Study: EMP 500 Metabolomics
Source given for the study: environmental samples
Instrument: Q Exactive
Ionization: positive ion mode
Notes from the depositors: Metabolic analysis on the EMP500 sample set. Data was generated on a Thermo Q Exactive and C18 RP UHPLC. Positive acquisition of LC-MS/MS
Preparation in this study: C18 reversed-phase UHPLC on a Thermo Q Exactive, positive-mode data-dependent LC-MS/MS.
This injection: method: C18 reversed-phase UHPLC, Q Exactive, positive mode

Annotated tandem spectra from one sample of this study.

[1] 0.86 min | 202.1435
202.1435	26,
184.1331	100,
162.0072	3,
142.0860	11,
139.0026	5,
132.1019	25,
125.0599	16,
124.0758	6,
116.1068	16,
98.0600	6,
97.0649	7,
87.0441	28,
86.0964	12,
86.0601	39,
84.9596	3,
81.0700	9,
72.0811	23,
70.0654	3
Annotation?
Likely formula C10H19NO3 ([M+H]+, ion C10H20NO3+).
Assigned peaks: m/z 202.1435 C10H20NO3+ (precursor) | m/z 184.1331 C10H18NO2+ | m/z 142.0860 C7H12NO2+ | m/z 132.1019 C6H14NO2+ | m/z 125.0599 C7H9O2+ | m/z 124.0758 C7H10NO+ | m/z 116.1068 C6H14NO+ | m/z 98.0600 C5H8NO+ | m/z 97.0649 C6H9O+ | m/z 87.0441 C4H7O2+ | m/z 86.0964 C5H12N+ | m/z 86.0601 C4H8NO+ | m/z 81.0700 C6H9+ | m/z 72.0811 C4H10N+

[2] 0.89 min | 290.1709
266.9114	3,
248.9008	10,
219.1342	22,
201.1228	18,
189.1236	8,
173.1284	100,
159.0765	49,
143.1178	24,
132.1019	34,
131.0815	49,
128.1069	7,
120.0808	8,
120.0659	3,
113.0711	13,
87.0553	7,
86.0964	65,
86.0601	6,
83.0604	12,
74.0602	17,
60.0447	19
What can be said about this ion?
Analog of Ser-Ile (CCC(C)C(NC(=O)C(N)CO)C(=O)O); mass difference +71.0371, +C3H5NO. Formula C12H23N3O5, [M+H]+. The scaffold is a hypothesis.
Assigned peaks: m/z 219.1342 C9H19N2O4+ | m/z 201.1228 C9H17N2O3+ | m/z 189.1236 C8H17N2O3+ | m/z 173.1284 C8H17N2O2+ | m/z 159.0765 C6H11N2O3+ | m/z 143.1178 C7H15N2O+ | m/z 132.1019 C6H14NO2+ | m/z 131.0815 C5H11N2O2+ | m/z 128.1069 C7H14NO+ | m/z 120.0659 C4H10NO3+ | m/z 87.0553 C3H7N2O+ | m/z 86.0964 C5H12N+ | m/z 74.0602 C3H8NO+ | m/z 60.0447 C2H6NO+

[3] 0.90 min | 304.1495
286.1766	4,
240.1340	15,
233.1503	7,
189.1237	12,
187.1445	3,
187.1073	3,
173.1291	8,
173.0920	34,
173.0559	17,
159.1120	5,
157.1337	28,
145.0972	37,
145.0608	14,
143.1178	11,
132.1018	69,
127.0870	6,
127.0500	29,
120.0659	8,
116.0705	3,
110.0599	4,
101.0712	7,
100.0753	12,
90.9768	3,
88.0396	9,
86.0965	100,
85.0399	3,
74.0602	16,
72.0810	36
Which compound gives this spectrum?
Likely formula C12H21N3O6 ([M+H]+, ion C12H22N3O6+).
Ranked candidates for C12H21N3O6 [M+H]+: 0.06 Asp-Gly-Ile, CCC(C)C(NC(=O)CNC(=O)C(N)CC(=O)O)C(=O)O | 0.05 Asp-Gly-Leu, CC(C)CC(NC(=O)CNC(=O)C(N)CC(=O)O)C(=O)O | 0.89 other
Assigned peaks: m/z 240.1340 C11H18N3O3+ | m/z 233.1503 C10H21N2O4+ | m/z 189.1237 C8H17N2O3+ | m/z 173.1291 C8H17N2O2+ | m/z 173.0920 C7H13N2O3+ | m/z 173.0559 C6H9N2O4+ | m/z 159.1120 C7H15N2O2+ | m/z 157.1337 C8H17N2O+ | m/z 145.0972 C6H13N2O2+ | m/z 145.0608 C5H9N2O3+ | m/z 143.1178 C7H15N2O+ | m/z 132.1018 C6H14NO2+ | m/z 127.0870 C6H11N2O+ | m/z 127.0500 C5H7N2O2+ | m/z 120.0659 C4H10NO3+ | m/z 101.0712 C4H9N2O+ | m/z 100.0753 C5H10NO+ | m/z 88.0396 C3H6NO2+ | m/z 86.0965 C5H12N+ | m/z 74.0602 C3H8NO+ | m/z 72.0810 C4H10N+

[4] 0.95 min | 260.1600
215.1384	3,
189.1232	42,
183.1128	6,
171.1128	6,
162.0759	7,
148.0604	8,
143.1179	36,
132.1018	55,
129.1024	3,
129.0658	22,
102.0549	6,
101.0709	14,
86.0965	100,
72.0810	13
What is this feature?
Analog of Gly-Ile (CCC(C)C(NC(=O)CN)C(=O)O); mass difference +71.0371, +C3H5NO. Likely C11H21N3O4, observed as [M+H]+. The formula is firmer than the structure.
Assigned peaks: m/z 215.1384 C10H19N2O3+ | m/z 189.1232 C8H17N2O3+ | m/z 171.1128 C8H15N2O2+ | m/z 143.1179 C7H15N2O+ | m/z 132.1018 C6H14NO2+ | m/z 129.1024 C6H13N2O+ | m/z 102.0549 C4H8NO2+ | m/z 86.0965 C5H12N+ | m/z 72.0810 C4H10N+

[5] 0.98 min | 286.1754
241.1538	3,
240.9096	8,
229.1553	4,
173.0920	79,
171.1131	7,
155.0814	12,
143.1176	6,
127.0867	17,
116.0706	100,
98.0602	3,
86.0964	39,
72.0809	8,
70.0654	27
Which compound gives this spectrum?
Ion formula C13H24N3O4+; adduct and structure open. Another ion of the same compound would help confirm this.
Assigned peaks: m/z 229.1553 C11H21N2O3+ | m/z 173.0920 C7H13N2O3+ | m/z 171.1131 C8H15N2O2+ | m/z 155.0814 C7H11N2O2+ | m/z 143.1176 C7H15N2O+ | m/z 127.0867 C6H11N2O+ | m/z 116.0706 C5H10NO2+ | m/z 86.0964 C5H12N+ | m/z 72.0809 C4H10N+ | m/z 70.0654 C4H8N+

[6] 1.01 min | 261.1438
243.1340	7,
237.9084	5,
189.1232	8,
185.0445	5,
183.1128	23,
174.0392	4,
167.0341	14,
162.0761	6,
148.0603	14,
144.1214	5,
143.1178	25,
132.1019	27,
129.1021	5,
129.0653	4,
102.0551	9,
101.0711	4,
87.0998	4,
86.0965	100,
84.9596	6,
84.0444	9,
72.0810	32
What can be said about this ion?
Likely formula C11H20N2O5 ([M+H]+, ion C11H21N2O5+). Class: Carboxylic acids and derivatives.
Assigned peaks: m/z 243.1340 C11H19N2O4+ | m/z 189.1232 C8H17N2O3+ | m/z 183.1128 C9H15N2O2+ | m/z 174.0392 C6H8NO5+ | m/z 162.0761 C6H12NO4+ | m/z 148.0603 C5H10NO4+ | m/z 143.1178 C7H15N2O+ | m/z 132.1019 C6H14NO2+ | m/z 129.1021 C6H13N2O+ | m/z 102.0551 C4H8NO2+ | m/z 101.0711 C4H9N2O+ | m/z 86.0965 C5H12N+ | m/z 84.0444 C4H6NO+ | m/z 72.0810 C4H10N+

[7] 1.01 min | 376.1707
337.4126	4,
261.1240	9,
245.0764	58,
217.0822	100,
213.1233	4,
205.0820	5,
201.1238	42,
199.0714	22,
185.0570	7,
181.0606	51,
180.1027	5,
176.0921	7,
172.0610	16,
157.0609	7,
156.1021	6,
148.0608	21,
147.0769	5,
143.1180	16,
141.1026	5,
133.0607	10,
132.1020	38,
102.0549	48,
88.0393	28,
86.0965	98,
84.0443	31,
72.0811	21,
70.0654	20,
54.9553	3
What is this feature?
Likely formula C15H25N3O8 ([M+H]+, ion C15H26N3O8+).
Ranked candidates for C15H25N3O8 [M+H]+: 0.10 Asp-Glu-Leu, CC(C)CC(NC(=O)C(CCC(=O)O)NC(=O)C(N)CC(=O)O)C(=O)O | 0.07 Asp-Glu-Ile, CCC(C)C(NC(=O)C(CCC(=O)O)NC(=O)C(N)CC(=O)O)C(=O)O | 0.04 Glu-Asp-Ile, CCC(C)C(NC(=O)C(CC(=O)O)NC(=O)C(N)CCC(=O)O)C(=O)O | 0.79 other
Assigned peaks: m/z 261.1240 C14H17N2O3+ | m/z 245.0764 C9H13N2O6+ | m/z 217.0822 C8H13N2O5+ | m/z 213.1233 C10H17N2O3+ | m/z 205.0820 C7H13N2O5+ | m/z 201.1238 C9H17N2O3+ | m/z 199.0714 C8H11N2O4+ | m/z 181.0606 C8H9N2O3+ | m/z 180.1027 C10H14NO2+ | m/z 176.0921 C7H14NO4+ | m/z 172.0610 C7H10NO4+ | m/z 157.0609 C6H9N2O3+ | m/z 156.1021 C8H14NO2+ | m/z 148.0608 C5H10NO4+ | m/z 147.0769 C5H11N2O3+ | m/z 143.1180 C7H15N2O+ | m/z 141.1026 C7H13N2O+ | m/z 133.0607 C4H9N2O3+ | m/z 132.1020 C6H14NO2+ | m/z 102.0549 C4H8NO2+ | m/z 88.0393 C3H6NO2+ | m/z 86.0965 C5H12N+ | m/z 84.0443 C4H6NO+ | m/z 72.0811 C4H10N+ | m/z 70.0654 C4H8N+

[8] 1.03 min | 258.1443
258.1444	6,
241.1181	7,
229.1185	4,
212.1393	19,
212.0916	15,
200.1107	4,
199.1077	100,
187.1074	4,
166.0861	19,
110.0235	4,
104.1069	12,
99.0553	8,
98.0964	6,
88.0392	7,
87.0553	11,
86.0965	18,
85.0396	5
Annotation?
Likely formula C11H19N3O4 ([M+H]+, ion C11H20N3O4+).
Assigned peaks: m/z 258.1444 C11H20N3O4+ (precursor) | m/z 241.1181 C11H17N2O4+ | m/z 229.1185 C10H17N2O4+ | m/z 212.1393 C10H18N3O2+ | m/z 212.0916 C10H14NO4+ | m/z 199.1077 C9H15N2O3+ | m/z 166.0861 C9H12NO2+ | m/z 104.1069 C5H14NO+ | m/z 99.0553 C4H7N2O+ | m/z 98.0964 C6H12N+ | m/z 88.0392 C3H6NO2+ | m/z 87.0553 C3H7N2O+ | m/z 86.0965 C5H12N+ | m/z 85.0396 C3H5N2O+

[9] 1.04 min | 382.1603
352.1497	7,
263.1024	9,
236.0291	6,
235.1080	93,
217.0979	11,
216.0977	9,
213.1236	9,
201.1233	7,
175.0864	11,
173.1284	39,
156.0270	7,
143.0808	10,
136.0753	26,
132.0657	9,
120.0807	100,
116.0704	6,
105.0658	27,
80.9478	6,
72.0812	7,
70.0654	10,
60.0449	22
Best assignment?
Likely formula C17H23N3O7 ([M+H]+, ion C17H24N3O7+).
Assigned peaks: m/z 352.1497 C16H22N3O6+ | m/z 263.1024 C13H15N2O4+ | m/z 236.0291 C9H6N3O5+ | m/z 235.1080 C12H15N2O3+ | m/z 217.0979 C12H13N2O2+ | m/z 216.0977 C8H14N3O4+ | m/z 213.1236 C10H17N2O3+ | m/z 201.1233 C9H17N2O3+ | m/z 175.0864 C10H11N2O+ | m/z 173.1284 C8H17N2O2+ | m/z 143.0808 C6H11N2O2+ | m/z 136.0753 C8H10NO+ | m/z 132.0657 C5H10NO3+ | m/z 120.0807 C8H10N+ | m/z 116.0704 C5H10NO2+ | m/z 105.0658 C3H9N2O2+ | m/z 72.0812 C4H10N+ | m/z 70.0654 C4H8N+ | m/z 60.0449 C2H6NO+

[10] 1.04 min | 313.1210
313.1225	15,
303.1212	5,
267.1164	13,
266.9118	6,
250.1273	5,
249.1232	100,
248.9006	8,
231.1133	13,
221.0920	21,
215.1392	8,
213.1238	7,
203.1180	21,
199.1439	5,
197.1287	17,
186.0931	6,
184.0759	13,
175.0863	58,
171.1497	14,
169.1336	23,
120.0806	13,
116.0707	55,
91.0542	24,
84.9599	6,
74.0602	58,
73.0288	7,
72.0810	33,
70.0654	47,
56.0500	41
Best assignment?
Likely formula C14H20N2O4S ([M+H]+, ion C14H21N2O4S+).
Ranked candidates for C14H20N2O4S [M+H]+: 0.18 CS(=O)CCC(N)C(=O)NC(Cc1ccccc1)C(=O)O (in silico) | 0.82 other
Assigned peaks: m/z 313.1225 C14H21N2O4S+ (precursor) | m/z 267.1164 C13H19N2O2S+ | m/z 249.1232 C13H17N2O3+ | m/z 231.1133 C13H15N2O2+ | m/z 221.0920 C11H13N2O3+ | m/z 215.1392 C10H19N2O3+ | m/z 213.1238 C10H17N2O3+ | m/z 203.1180 C12H15N2O+ | m/z 199.1439 C10H19N2O2+ | m/z 197.1287 C10H17N2O2+ | m/z 184.0759 C12H10NO+ | m/z 175.0863 C10H11N2O+ | m/z 169.1336 C9H17N2O+ | m/z 120.0806 C8H10N+ | m/z 116.0707 C5H10NO2+ | m/z 91.0542 C7H7+ | m/z 74.0602 C3H8NO+ | m/z 73.0288 C3H5O2+ | m/z 72.0810 C4H10N+ | m/z 70.0654 C4H8N+ | m/z 56.0500 C3H6N+

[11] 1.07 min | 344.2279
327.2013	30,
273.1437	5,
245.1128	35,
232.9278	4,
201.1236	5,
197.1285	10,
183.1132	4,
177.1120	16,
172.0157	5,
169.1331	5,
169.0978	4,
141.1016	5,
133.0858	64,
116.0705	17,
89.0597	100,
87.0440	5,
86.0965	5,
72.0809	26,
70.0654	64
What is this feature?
Ion formula C14H34NO8+; adduct and structure open. Class: Organooxygen compounds.
Assigned peaks: m/z 327.2013 C14H31O8+ | m/z 177.1120 C8H17O4+ | m/z 133.0858 C6H13O3+ | m/z 89.0597 C4H9O2+ | m/z 87.0440 C4H7O2+

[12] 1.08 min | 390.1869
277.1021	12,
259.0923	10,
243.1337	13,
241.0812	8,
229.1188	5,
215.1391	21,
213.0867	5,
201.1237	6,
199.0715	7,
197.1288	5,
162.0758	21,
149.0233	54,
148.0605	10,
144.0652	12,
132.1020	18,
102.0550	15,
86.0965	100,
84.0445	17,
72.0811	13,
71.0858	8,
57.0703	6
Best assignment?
Likely formula C16H27N3O8 ([M+H]+, ion C16H28N3O8+).
Assigned peaks: m/z 277.1021 C10H17N2O7+ | m/z 259.0923 C10H15N2O6+ | m/z 243.1337 C11H19N2O4+ | m/z 241.0812 C10H13N2O5+ | m/z 229.1188 C10H17N2O4+ | m/z 215.1391 C10H19N2O3+ | m/z 213.0867 C9H13N2O4+ | m/z 201.1237 C9H17N2O3+ | m/z 199.0715 C8H11N2O4+ | m/z 197.1288 C10H17N2O2+ | m/z 162.0758 C6H12NO4+ | m/z 149.0233 C8H5O3+ | m/z 148.0605 C5H10NO4+ | m/z 144.0652 C6H10NO3+ | m/z 132.1020 C6H14NO2+ | m/z 102.0550 C4H8NO2+ | m/z 86.0965 C5H12N+ | m/z 84.0445 C4H6NO+ | m/z 72.0811 C4H10N+ | m/z 71.0858 C5H11+ | m/z 57.0703 C4H9+
